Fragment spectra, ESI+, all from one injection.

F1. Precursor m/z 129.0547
53.0389|7%[C4H5+] 55.0184|38%[C3H3O+] 55.0547|38%[C4H7+] 55.9348|32% 56.9653|33% 57.0339|56%[C3H5O+] 61.0288|13%[C2H5O2+] 69.0338|100%[C4H5O+] 71.0493|20%[C4H7O+] 83.0492|71%[C5H7O+] 85.0286|46%[C4H5O2+] 89.0075|6% 98.0127|10% 98.9757|30% 99.0443|5%[C5H7O2+] 107.0179|10% 111.0440|30%[C6H7O2+] 129.0546|9%[C6H9O3+ precursor]
Annotation?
Composition C6H9O3+; not identified further. Estimated probability 1.00. Retention 1.4 min.

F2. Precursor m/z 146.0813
55.0546|3% 72.0809|4% 82.0652|19%[C5H8N+] 87.0440|3% 100.0759|100%[C5H10NO+] 123.0226|2% 128.0199|2% 128.0707|8%[C6H10NO2+] 146.0816|41%[C6H12NO3+ precursor]
Identity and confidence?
Likely formula C6H11NO3 ([M+H]+, ion C6H12NO3+). Class: Carboxylic acids and derivatives. Estimated probability 0.98. Retention 1.4 min.
Ranked candidates for C6H11NO3 [M+H]+: CN1CC(O)CC1C(=O)O, p=0.30; O=C(O)C1CCC(O)CN1, p=0.09; something else, p=0.61

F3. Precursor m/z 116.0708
56.9652|10% 70.0654|100%[C4H8N+ pyrrolinium (proline/pyrrolidine immonium)] 116.0709|22%[C5H10NO2+ precursor]
What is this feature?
Proline, O=C(O)C1CCCN1; C5H9NO2, [M+H]+. No standard was run. Class: Carboxylic acids and derivatives. Estimated probability 0.91. Retention 1.5 min.
Ranked candidates for C5H9NO2 [M+H]+: Proline, O=C(O)C1CCCN1, p=0.91; something else, p=0.09

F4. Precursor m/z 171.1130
55.0546|1%[C4H7+] 58.0656|14%[C3H8N+] 72.0446|8%[C3H6NO+] 74.0603|1%[C3H8NO+] 78.9015|1% 80.0496|3%[C5H6N+] 83.0857|1%[C6H11+] 89.0712|6%[C3H9N2O+] 100.1122|3%[C6H14N+] 112.0760|1%[C6H10NO+] 114.0922|1%[C6H12NO+] 115.9875|1% 128.0711|1%[C6H10NO2+] 141.9709|1% 153.1027|5%[C8H13N2O+] 171.1131|100%[C8H15N2O2+ precursor]
Annotation?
Composition C8H15N2O2+; not identified further. Estimated probability 1.00. Retention 1.5 min.

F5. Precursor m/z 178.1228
58.0656|19%[C3H8N+] 59.0734|3% 77.0785|1% 88.0218|2% 90.9480|1% 91.0545|46%[C7H7+] 113.9639|6% 119.0495|38%[C8H7O+] 131.9742|2% 141.9588|2% 159.9696|2% 172.9529|2% 178.1230|100%[C11H16NO+ precursor]
What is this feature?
Composition C11H16NO+; not identified further. Estimated probability 1.00. Retention 2.0 min.
Ranked candidates for C11H16NO [M]+: (3-formylphenyl)methyl-trimethylazanium, C[N+](C)(C)Cc1cccc(C=O)c1, p=0.34; (2-formylphenyl)methyl-trimethylazanium, C[N+](C)(C)Cc1ccccc1C=O, p=0.27; trimethyl(phenacyl)azanium, C[N+](C)(C)CC(=O)c1ccccc1, p=0.16; (4-formylphenyl)methyl-trimethylazanium, C[N+](C)(C)Cc1ccc(C=O)cc1, p=0.04; something else, p=0.19

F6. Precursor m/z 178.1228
58.0656|21%[C3H8N+] 59.0733|3% 88.0215|1% 91.0545|45%[C7H7+] 113.9637|3% 119.0495|43%[C8H7O+] 131.9743|3% 141.9587|1% 178.1230|100%[C11H16NO+ precursor]
Which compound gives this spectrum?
Composition C11H16NO+; not identified further. Estimated probability 1.00. Retention 2.3 min.
Ranked candidates for C11H16NO [M]+: (3-formylphenyl)methyl-trimethylazanium, C[N+](C)(C)Cc1cccc(C=O)c1, p=0.34; (2-formylphenyl)methyl-trimethylazanium, C[N+](C)(C)Cc1ccccc1C=O, p=0.27; trimethyl(phenacyl)azanium, C[N+](C)(C)CC(=O)c1ccccc1, p=0.16; (4-formylphenyl)methyl-trimethylazanium, C[N+](C)(C)Cc1ccc(C=O)cc1, p=0.04; something else, p=0.19

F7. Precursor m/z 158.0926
54.9474|1% 70.0654|37%[C4H8N+] 70.9421|3% 71.0492|3%[C4H7O+] 88.9522|3% 97.0077|4% 106.9919|3% 111.9688|7% 112.0872|48%[C5H10N3+] 115.0865|2% 116.0711|1% 125.0027|5% 129.9793|3% 139.9634|1% 141.0663|4%[C6H9N2O2+] 158.0928|100%[C6H12N3O2+ precursor]
Identity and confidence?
Likely formula C6H11N3O2 ([M+H]+, ion C6H12N3O2+). Class: Carboxylic acids and derivatives. Estimated probability 0.95. Retention 2.5 min.
Ranked candidates for C6H11N3O2 [M+H]+: 2-amino-5-(cyanoamino)pentanoic acid, N#CNCCCC(N)C(=O)O, p=0.20; NC1=NCCCC(C(=O)O)N1, p=0.20; 2-amino-2-(propyliminomethylimino)acetic acid, CCCN=CN=C(N)C(=O)O, p=0.04; something else, p=0.56

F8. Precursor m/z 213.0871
59.0369|7% 84.9596|3% 90.0465|3% 118.0653|6%[C8H8N+] 119.0734|35%[C8H9N+•] 130.0656|6% 131.0489|2% 131.0731|7% 132.0574|28% 148.0400|3%[C8H6NO2+] 151.0627|3% 165.0663|100%[C8H9N2O2+] 177.0664|11%[C9H9N2O2+] 195.0769|68%[C9H11N2O3+] 213.0870|15%[C9H13N2O4+ precursor]
Best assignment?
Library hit: NC(CO)C(O)c1ccc([N+](=O)[O-])cc1; C9H12N2O4; [M+H]+. Compound class: Benzenoids / Benzene and substituted derivatives. Retention 4.7 min.

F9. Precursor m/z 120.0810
60.9580|1% 60.9871|1% 78.9972|10% 91.0544|4%[C7H7+] 93.0702|9%[C7H9+] 95.0493|1% 97.0079|36% 102.0133|1% 102.0218|1% 103.0544|44%[C8H7+] 105.0452|1% 120.0811|100%[C8H10N+ precursor]
What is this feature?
Composition C8H10N+; not identified further. Estimated probability 1.00. Retention 4.9 min.

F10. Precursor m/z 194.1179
58.0656|16%[C3H8N+] 107.0494|18%[C7H7O+] 135.0443|58%[C8H7O2+] 194.1180|100%[C11H16NO2+ precursor]
What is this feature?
Likely formula C11H16NO2 ([M]+, ion C11H16NO2+). Estimated probability 0.87. Retention 5.1 min.
Ranked candidates for C11H16NO2 [M]+: (4-carboxyphenyl)methyl-trimethylazanium, C[N+](C)(C)Cc1ccc(C(=O)O)cc1, p=0.52; (3-carboxyphenyl)methyl-trimethylazanium, C[N+](C)(C)Cc1cccc(C(=O)O)c1, p=0.06; something else, p=0.42

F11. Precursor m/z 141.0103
51.0234|5%[C4H3+] 53.0391|15%[C4H5+] 58.9608|3% 77.0387|23%[C6H5+] 82.0139|3% 95.0493|48% 100.0244|23% 105.0450|60% 113.0154|100%[C6H6Cl+] 141.0105|53%[C7H6ClO+ precursor]
Which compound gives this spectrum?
Likely formula C7H5ClO ([M+H]+, ion C7H6ClO+). Class: Benzene and substituted derivatives. Estimated probability 1.00. Retention 6.7 min.
Ranked candidates for C7H5ClO [M+H]+: 4-Chlorobenzaldehyde, O=Cc1ccc(Cl)cc1, p=0.24; 2-Chlorobenzaldehyde, O=Cc1ccccc1Cl, p=0.13; 3-chlorobenzaldehyde, O=Cc1cccc(Cl)c1, p=0.10; something else, p=0.53

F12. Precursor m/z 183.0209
53.0390|7%[C4H5+] 56.9427|10% 72.9373|6% 77.0386|10%[C6H5+] 90.9480|2% 91.0544|6%[C7H7+] 95.0495|16%[C6H7O+] 97.9688|8% 102.0467|13%[C8H6+•] 103.0544|3% 105.0449|16% 113.0155|39%[C6H6Cl+] 113.9640|34% 127.0309|3% 129.0450|3% 131.9743|6% 137.0156|100%[C8H6Cl+] 141.0104|85%[C7H6ClO+] 141.9586|8% 155.0261|5%[C8H8ClO+] 159.9690|7% 165.0103|25%[C9H6ClO+] 183.0208|3%[C9H8ClO2+ precursor]
Best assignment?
Likely formula C9H7ClO2 ([M+H]+, ion C9H8ClO2+). Estimated probability 0.70. Retention 6.7 min.
Ranked candidates for C9H7ClO2 [M+H]+: 4-(2-chlorophenyl)oxetan-2-one, O=C1CC(c2ccccc2Cl)O1, p=0.07; O=C1CC(c2ccc(Cl)cc2)O1 (in silico), p=0.06; something else, p=0.87

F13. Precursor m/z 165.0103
102.0467|24%[C8H6+•] 129.0448|12% 137.0155|100%[C8H6Cl+] 141.9784|2% 165.0105|7%[C9H6ClO+ precursor]
Best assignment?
Composition C9H6ClO+; not identified further. Estimated probability 1.00. Retention 6.7 min.

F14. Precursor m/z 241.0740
91.0544|3% 118.0653|13%[C8H8N+] 119.0732|28%[C8H9N+•] 137.0154|3% 141.0104|4%[C7H6ClO+] 154.0420|100%[C8H9ClN+] 183.0210|5%[C9H8ClO2+] 200.0476|60%[C9H11ClNO2+]
What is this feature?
Composition C11H14ClN2O2+; not identified further. Class: Carboxylic acids and derivatives. Estimated probability 0.99. Retention 6.8 min.

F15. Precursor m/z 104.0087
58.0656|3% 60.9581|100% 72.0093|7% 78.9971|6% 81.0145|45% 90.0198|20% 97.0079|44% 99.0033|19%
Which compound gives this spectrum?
Not annotated. Retention 9.2 min.

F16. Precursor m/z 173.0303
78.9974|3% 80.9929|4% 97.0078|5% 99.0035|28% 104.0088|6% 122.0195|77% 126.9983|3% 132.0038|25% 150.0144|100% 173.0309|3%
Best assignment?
Unassigned. Retention 9.5 min.

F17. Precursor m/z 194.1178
58.0656|17%[C3H8N+] 107.0493|23%[C7H7O+] 130.0167|2% 135.0443|59%[C8H7O2+] 170.9722|1% 194.1179|100%[C11H16NO2+ precursor]
Annotation?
Likely formula C11H16NO2 ([M]+, ion C11H16NO2+). Estimated probability 0.87. Retention 12.9 min.
Ranked candidates for C11H16NO2 [M]+: (4-carboxyphenyl)methyl-trimethylazanium, C[N+](C)(C)Cc1ccc(C(=O)O)cc1, p=0.52; (3-carboxyphenyl)methyl-trimethylazanium, C[N+](C)(C)Cc1cccc(C(=O)O)c1, p=0.06; something else, p=0.42

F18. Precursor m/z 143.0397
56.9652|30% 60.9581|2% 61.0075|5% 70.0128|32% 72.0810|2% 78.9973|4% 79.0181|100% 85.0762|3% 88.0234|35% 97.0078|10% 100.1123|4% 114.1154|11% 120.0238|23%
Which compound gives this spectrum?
Unassigned. Retention 13.0 min.

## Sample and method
Organism: Camellia sinensis
Mass spectrometer: Thermo Q-Exactive Focus
Material: dark tea leaves
Dataset: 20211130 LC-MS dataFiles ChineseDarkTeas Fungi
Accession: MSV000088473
